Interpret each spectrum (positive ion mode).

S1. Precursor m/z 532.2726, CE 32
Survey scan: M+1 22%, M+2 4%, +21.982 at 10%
large [above 50% of base peak]	532.2730 [precursor]
medium [15-50%]	403.2302 [C16H31N6O6+]	287.1353 [C11H19N4O5+]	201.1237 [C9H17N2O3+]	183.1131 [C9H15N2O2+]
small [below 15%]	514.2599	385.2202 [C16H29N6O5+]	274.1870 [C11H24N5O3+]	245.1142	239.1514	211.1082 [C10H15N2O3+]	175.1196 [C6H15N4O2+]	158.0928 [C6H12N3O2+]	156.1019 [C8H14NO2+]	138.0912 [C8H12NO+]	116.0704 [C5H10NO2+]	115.0866 [C5H11N2O+]	112.0872 [C5H10N3+]	102.0551 [C4H8NO2+]	84.0448 [C4H6NO+]	72.0809 [C4H10N+]	70.0653 [C4H8N+]
Which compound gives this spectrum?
Ion C21H38N7O9+, likely [M+H]+ of C21H37N7O9; structure open. Elutes at 126 s.
Candidates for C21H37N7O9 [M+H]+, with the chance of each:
- CC(C)C(NC(=O)C(N)CCC(=O)O)C(=O)NC(CCCNC(=N)N)C(=O)NC(CCC(=O)O)C(=O)O (in silico) 0.11
- something else 0.89

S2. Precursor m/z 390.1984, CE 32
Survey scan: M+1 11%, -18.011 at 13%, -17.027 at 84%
large [above 50% of base peak]	129.1024 [C6H13N2O+]
medium [15-50%]	373.1715 [C15H25N4O7+ (loss of NH3)]	372.1880 [C15H26N5O6+ (loss of H2O)]	240.1343 [C11H18N3O3+]	239.1503 [C11H19N4O2+]	84.0809 [C5H10N+]
small [below 15%]	390.2015 [precursor]	355.1625	272.1252	262.1399 [C10H20N3O5+]	258.1434	257.1615	223.1076	222.1236 [C11H16N3O2+]	195.1125	194.1296	139.0865	129.0666	128.0823 [C5H10N3O+]	101.0708	84.0445 [C4H6NO+]	83.0604 [C4H7N2+]
Identity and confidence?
Ion C15H28N5O7+, likely [M+H]+ of C15H27N5O7; structure open. Elutes at 130 s.
Candidates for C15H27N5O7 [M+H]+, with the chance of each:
- Gln-Lys-Asp, NCCCCC(NC(=O)C(N)CCC(N)=O)C(=O)NC(CC(=O)O)C(=O)O 0.48
- something else 0.52

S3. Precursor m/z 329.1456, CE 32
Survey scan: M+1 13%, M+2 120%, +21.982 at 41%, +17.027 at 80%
large [above 50% of base peak]	147.0765 [C5H11N2O3+]	130.0502 [C5H8NO3+]
medium [15-50%]	183.0772 [C8H11N2O3+]	155.0816 [C7H11N2O2+]	102.0548 [C4H8NO2+]	101.0712 [C4H9N2O+]	98.9840	84.0442 [C4H6NO+]
small [below 15%]	247.0833 [C11H11N4O3+ (loss of C2H10O3)]	200.1039 [C8H14N3O3+]	129.1027 [C6H13N2O+]	84.0808 [C5H10N+]	75.9025	72.0816	70.0651 [C4H8N+]
What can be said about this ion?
The ion is C13H21N4O6+. Elutes at 130 s.
Candidates, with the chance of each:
- CC(NC(=O)C1CCC(=O)N1)C(=O)NC(CCC(N)=O)C(=O)O as [M+H]+ (in silico) 0.08
- Glu-Ala-Gln, CC(NC(=O)C(N)CCC(=O)O)C(=O)NC(CCC(N)=O)C(=O)O as [M+H-H2O]+ 0.07
- something else 0.85

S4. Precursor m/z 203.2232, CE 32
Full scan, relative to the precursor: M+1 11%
large [above 50% of base peak]	129.1388 [C7H17N2+ from *CCCCNCCCN]	112.1122
medium [15-50%]	203.2230 [precursor]
small [below 15%]	158.9977	138.0549	126.0546	116.0705	98.9756	84.0809 [C5H10N+]	72.0812 [C4H10N+]	58.0657 [C3H8N+]
What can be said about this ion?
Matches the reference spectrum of Spermine. Formula C10H26N4, ion [M+H]+, structure NCCCNCCCCNCCCN. Elutes at 131 s.

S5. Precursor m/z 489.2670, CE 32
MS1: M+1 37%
large [above 50% of base peak]	489.2677 [precursor]	262.1398 [C10H20N3O5+]	129.1024 [C6H13N2O+]	72.0809 [C4H10N+]
medium [15-50%]	240.1338 [C11H18N3O3+]	239.1503 [C11H19N4O2+]	228.1344 [C10H18N3O3+]	211.1082 [C10H15N2O3+]	117.1024 [C5H13N2O+]	84.0808 [C5H10N+]
small [below 15%]	454.2285 [C20H32N5O7+ (loss of H2O + NH3)]	390.2003	373.1721 [C15H25N4O7+]	372.1903	356.2320	257.1623	245.1134 [C10H17N2O5+]	222.1250	200.1400	194.0823 [C10H12NO3+]	101.1070 [C5H13N2+]	83.0606
What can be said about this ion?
Ion C20H37N6O8+, likely [M+H]+ of C20H36N6O8; structure open. Class: Carboxylic acids and derivatives. Elutes at 132 s.
Candidates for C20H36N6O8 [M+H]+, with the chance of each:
- CC(C)C(N)C(=O)NC(CCC(N)=O)C(=O)NC(CCCCN)C(=O)NC(CC(=O)O)C(=O)O (in silico) 0.17
- something else 0.83

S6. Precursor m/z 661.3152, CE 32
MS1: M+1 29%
large [above 50% of base peak]	661.3156 [precursor]	129.1023 [C6H13N2O+]	72.0809 [C4H10N+]
medium [15-50%]	400.1824	373.1726 [C15H25N4O7+]	372.1867	272.1237 [C11H18N3O5+]	262.1399 [C10H20N3O5+]	244.1290 [C10H18N3O4+]	240.1340 [C11H18N3O3+]	239.1502 [C11H19N4O2+]	101.0710 [C4H9N2O+]	84.0808 [C5H10N+]	84.0446 [C4H6NO+]
small [below 15%]	546.2891 [C22H40N7O9+]	390.1983	355.1595 [C14H27O10+]	257.1613 [C11H21N4O3+]	228.1337 [C10H18N3O3+]	226.1186 [C10H16N3O3+]	222.1233 [C11H16N3O2+]	173.0556 [C6H9N2O4+]
Annotation?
Ion C26H45N8O12+, likely [M+H]+ of C26H44N8O12; structure open. Elutes at 129 s.
Candidates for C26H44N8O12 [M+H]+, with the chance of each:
- CC(C)C(NC(=O)CNC(=O)C(N)CC(=O)O)C(=O)NC(CCC(N)=O)C(=O)NC(CCCCN)C(=O)NC(CC(=O)O)C(=O)O (in silico) 0.11
- something else 0.89

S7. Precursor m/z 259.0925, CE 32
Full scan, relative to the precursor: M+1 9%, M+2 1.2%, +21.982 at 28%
large [above 50% of base peak]	130.0501 [C5H8NO3+]	84.0444 [C4H6NO+]
medium [15-50%]	241.0823 [C10H13N2O5+ (loss of H2O)]	148.0605 [C5H10NO4+]
small [below 15%]	259.0908 [precursor]	223.0719	213.0866 [C9H13N2O4+ (loss of CH2O2)]	202.9106	195.0768 [C9H11N2O3+ (loss of CH2O2 + H2O)]	184.1188	183.1134	167.0815	164.8978	154.9692	130.0725	129.0654	102.0550 [C4H8NO2+]	72.0810	70.0649	56.0498
Best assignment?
The ion is C10H15N2O6+. Elutes at 127 s.

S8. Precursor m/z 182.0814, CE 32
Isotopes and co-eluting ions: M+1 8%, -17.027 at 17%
large [above 50% of base peak]	136.0758 [C8H10NO+ (loss of CH2O2)]
medium [15-50%]	165.0548 [C9H9O3+ (loss of NH3)]	164.1073	149.9611	147.0442 [C9H7O2+ (loss of H2O + NH3)]	123.0442 [C7H7O2+ (loss of C2H5NO)]	119.0493 [C8H7O+ (loss of CH5NO2)]	105.9349	94.0652
small [below 15%]	182.0814 [precursor]	167.9715	135.9453	131.9511	123.9447	117.9343	91.0543 [C7H7+ (loss of C2H5NO3)]	90.9475	89.9399	72.9371	71.9291	71.0492	55.9344
What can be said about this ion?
Level 3: C9H11NO3 | [M+H]+ | Tyrosine or isomer | NC(Cc1ccc(O)cc1)C(=O)O. Elutes at 128 s.

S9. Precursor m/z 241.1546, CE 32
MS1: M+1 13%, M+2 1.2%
large [above 50% of base peak]	241.1547 [precursor]
small [below 15%]	196.0969 [C10H14NO3+ (loss of C2H7N)]	183.9127	130.0500 [C5H8NO3+]	128.1073 [C7H14NO+]	84.0808 [C5H10N+]	84.0445 [C4H6NO+]	58.0654 [C3H8N+]
Which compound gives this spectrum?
The ion is C12H21N2O3+. Elutes at 124 s.

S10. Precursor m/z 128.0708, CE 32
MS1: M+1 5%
large [above 50% of base peak]	128.0705 [precursor]	82.0652 [C5H8N+ (loss of CH2O2)]
small [below 15%]	112.1122	110.0602 [C6H8NO+ (loss of H2O)]	100.0752 [C5H10NO+ (loss of CO)]	96.9370	86.0600	85.0842	84.0806	84.0436	83.0690	80.0500	70.0654	68.9977 [C3HO2+ (loss of C3H9N)]	57.0449	55.0547 [C4H7+ (loss of C2H3NO2)]
Which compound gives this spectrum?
The ion is C6H10NO2+. Elutes at 130 s.

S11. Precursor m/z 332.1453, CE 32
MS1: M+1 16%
large [above 50% of base peak]	203.1030 [C8H15N2O4+]	116.0707 [C5H10NO2+]
medium [15-50%]	217.0819 [C8H13N2O5+]	185.0923 [C8H13N2O3+]	129.1028 [C6H13N2O+]	60.0447 [C2H6NO+]
small [below 15%]	314.1359 [C13H20N3O6+ (loss of H2O)]	226.1198	203.1446	199.0726	171.0767 [C7H11N2O3+]	169.0593	157.0975 [C7H13N2O2+]	145.0596	130.1065	130.0499 [C5H8NO3+]	110.0713 [C5H8N3+]	84.0808 [C5H10N+]	84.0440 [C4H6NO+]	72.0811 [C4H10N+]	70.0652 [C4H8N+]	70.0288 [C3H4NO+]
Best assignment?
Ion C13H22N3O7+, likely [M+H]+ of C13H21N3O7; structure open. Elutes at 126 s.
Candidates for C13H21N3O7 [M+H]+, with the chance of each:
- NC(CCC(=O)NC(CO)C(=O)N1CCCC1C(=O)O)C(=O)O (in silico) 0.14
- Glu-Ser-Pro, NC(CCC(=O)O)C(=O)NC(CO)C(=O)N1CCCC1C(=O)O 0.03
- something else 0.83

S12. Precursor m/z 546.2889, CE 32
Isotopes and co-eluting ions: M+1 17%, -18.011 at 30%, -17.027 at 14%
large [above 50% of base peak]	546.2889 [precursor]	129.1024 [C6H13N2O+]
medium [15-50%]	285.1560 [C12H21N4O4+]	262.1397 [C10H20N3O5+]	240.1343 [C11H18N3O3+]	239.1503 [C11H19N4O2+]	157.0974 [C7H13N2O2+]	101.0711 [C4H9N2O+]	84.0808 [C5H10N+]	84.0445 [C4H6NO+]
small [below 15%]	529.2661	390.1966	373.1727 [C15H25N4O7+]	372.1881 [C15H26N5O6+]	258.1452	257.1602 [C11H21N4O3+]	245.1152 [C11H13N6O+]	222.1242 [C11H16N3O2+]	174.1243	139.0869	83.0608	72.0809 [C4H10N+]
What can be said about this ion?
Ion C22H40N7O9+, likely [M+H]+ of C22H39N7O9; structure open. Class: Carboxylic acids and derivatives. Elutes at 132 s.
Candidates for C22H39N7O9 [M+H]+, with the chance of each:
- CC(C)C(NC(=O)CN)C(=O)NC(CCC(N)=O)C(=O)NC(CCCCN)C(=O)NC(CC(=O)O)C(=O)O (in silico) 0.12
- something else 0.88

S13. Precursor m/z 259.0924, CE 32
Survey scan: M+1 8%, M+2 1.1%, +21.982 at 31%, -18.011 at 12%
large [above 50% of base peak]	130.0501 [C5H8NO3+]	84.0445 [C4H6NO+]
medium [15-50%]	259.0923 [precursor]	241.0818 [C10H13N2O5+ (loss of H2O)]	148.0605 [C5H10NO4+]
small [below 15%]	223.0720	213.0869 [C9H13N2O4+ (loss of CH2O2)]	195.0769 [C9H11N2O3+ (loss of CH2O2 + H2O)]	167.0818 [C8H11N2O2+ (loss of C2H4O4)]	129.0665	102.0551 [C4H8NO2+]	56.0498
Annotation?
The ion is C10H15N2O6+. Class: Carboxylic acids and derivatives. Elutes at 122 s.

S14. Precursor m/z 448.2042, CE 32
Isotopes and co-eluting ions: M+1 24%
large [above 50% of base peak]	234.1091 [C8H16N3O5+]	187.1086 [C8H15N2O3+]	147.0765 [C5H11N2O3+]	110.0715 [C5H8N3+]
medium [15-50%]	426.2164	319.9234	217.0856 [C13H13O3+]	216.0992	215.1008 [C7H13N5O3+•]	197.8103	187.1425	130.0503 [C5H8NO3+]	129.1018 [C6H13N2O+]	84.0811 [C5H10N+]	84.0443 [C4H6NO+]	60.0450 [C2H6NO+]
small [below 15%]	116.9682	82.8994	58.0203
Annotation?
Ion C17H30N5O9+, likely [M+H]+ of C17H29N5O9; structure open. Class: Polypeptides. Elutes at 123 s.
Candidates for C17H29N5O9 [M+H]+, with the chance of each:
- CC(C)C(NC(=O)C(N)CC(=O)O)C(=O)NC(CO)C(=O)NC(CCC(N)=O)C(=O)O (in silico) 0.15
- something else 0.85

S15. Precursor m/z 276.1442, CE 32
large [above 50% of base peak]	276.1452 [precursor]	230.1388 [C11H20NO4+ (loss of CH2O2)]
medium [15-50%]	258.1341 [C12H20NO5+ (loss of H2O)]	212.1272	186.1119 [C9H16NO3+ (loss of C3H6O3)]	143.0023	140.1076 [C8H14NO+]	86.0962 [C5H12N+]
small [below 15%]	248.9895	230.0902	210.1101	205.0020	158.1172 [C8H16NO2+]	147.0449 [C9H7O2+]	132.1013 [C6H14NO2+]	129.1019	127.0388 [C6H7O3+]	126.0745	125.0706	124.9910	97.0284 [C5H5O2+]	84.0438 [C4H6NO+]
Which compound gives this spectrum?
The ion is C12H22NO6+. Elutes at 128 s.

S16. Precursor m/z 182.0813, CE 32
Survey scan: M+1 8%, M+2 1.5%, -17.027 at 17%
large [above 50% of base peak]	165.0548 [C9H9O3+ (loss of NH3)]	136.0758 [C8H10NO+ (loss of CH2O2)]
medium [15-50%]	164.1071	149.9611	147.0441 [C9H7O2+ (loss of H2O + NH3)]	123.0442 [C7H7O2+ (loss of C2H5NO)]	119.0493 [C8H7O+ (loss of CH5NO2)]	105.9350	94.0652
small [below 15%]	182.0816 [precursor]	167.9709	163.9404	131.9498	123.9454	117.9349	91.0543 [C7H7+ (loss of C2H5NO3)]	90.9472	89.9397	72.9368	71.9291	71.0492	55.9344
Which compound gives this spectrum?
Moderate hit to Tyrosine, NC(Cc1ccc(O)cc1)C(=O)O; C9H11NO3 as [M+H]+. The formula is firmer than the structure. Elutes at 124 s.

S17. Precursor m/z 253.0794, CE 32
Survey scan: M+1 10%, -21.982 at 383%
large [above 50% of base peak]	253.0792 [precursor]
small [below 15%]	235.1187	208.9859	191.0801 [C8H12N2NaO2+ (loss of CH2O3)]	162.8975	152.0320 [C5H7NNaO3+]	110.0711	98.9841	96.0422 [C3H7NNaO+]
Identity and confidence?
The ion is C9H14N2NaO5+. Another ion of the same compound would help confirm this. Elutes at 124 s.

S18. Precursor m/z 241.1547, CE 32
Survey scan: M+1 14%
large [above 50% of base peak]	241.1549 [precursor]
small [below 15%]	196.0973 [C10H14NO3+ (loss of C2H7N)]	183.9123	128.1068 [C7H14NO+]	84.0808 [C5H10N+]	84.0446 [C4H6NO+]	58.0654 [C3H8N+]
Best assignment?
Tentative composition C12H21N2O3+. Elutes at 128 s.

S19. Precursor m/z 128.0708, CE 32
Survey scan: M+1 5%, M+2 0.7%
large [above 50% of base peak]	128.0705 [precursor]	82.0652 [C5H8N+ (loss of CH2O2)]
small [below 15%]	112.1125	110.0601 [C6H8NO+ (loss of H2O)]	100.0758 [C5H10NO+ (loss of CO)]	87.0073	86.0596	85.0838	84.0804	84.0433	83.0687	83.0489	80.0491	68.9974 [C3HO2+ (loss of C3H9N)]	58.0654	57.0448	55.0545 [C4H7+ (loss of C2H3NO2)]
Which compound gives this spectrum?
The ion is C6H10NO2+. Elutes at 126 s.
Candidates, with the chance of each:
- O=C(O)C1=NCCCC1 as [M+H]+ 0.25
- Isoguvacine, O=C(O)C1=CCNCC1 as [M+H]+ 0.07
- O=C(O)C1CCC(O)CN1 as [M+H-H2O]+ 0.04
- 4-Methylene-proline, C=C1CNC(C(=O)O)C1 as [M+H]+ 0.04
- something else 0.60

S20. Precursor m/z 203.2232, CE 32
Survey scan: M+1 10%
large [above 50% of base peak]	129.1388 [C7H17N2+ from *CCCCNCCCN]	112.1122
medium [15-50%]	203.2231 [precursor]
small [below 15%]	126.0547	116.0705	110.0967	84.0810 [C5H10N+]	72.0805 [C4H10N+]	58.0656 [C3H8N+]
Which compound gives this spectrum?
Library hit: Spermine; C10H26N4; [M+H]+; NCCCNCCCCNCCCN. Isomers are not excluded. Elutes at 127 s.

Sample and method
Organism or sample type: Homo sapiens
Instrument: Thermo Q Exactive HF-X Orbitrap
Sample: birth outcome: Live birth; clinical group: low semen quality; material: seminal plasma; seminal quality: LSQ
Study: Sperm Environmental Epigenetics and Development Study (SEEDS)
